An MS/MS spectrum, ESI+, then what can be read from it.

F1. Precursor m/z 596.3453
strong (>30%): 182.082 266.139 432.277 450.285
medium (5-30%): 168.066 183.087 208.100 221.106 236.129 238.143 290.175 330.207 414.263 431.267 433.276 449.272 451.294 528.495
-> C31H50NO10+; most likely C31H49NO10 as [M+H]+. No structure assigned. Observed at 3.2 min.

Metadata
MS platform: Maxis II HD Bruker q-TOF
Preparation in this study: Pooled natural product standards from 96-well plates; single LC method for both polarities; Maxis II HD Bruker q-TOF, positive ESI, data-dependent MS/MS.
Run type: standard
Study: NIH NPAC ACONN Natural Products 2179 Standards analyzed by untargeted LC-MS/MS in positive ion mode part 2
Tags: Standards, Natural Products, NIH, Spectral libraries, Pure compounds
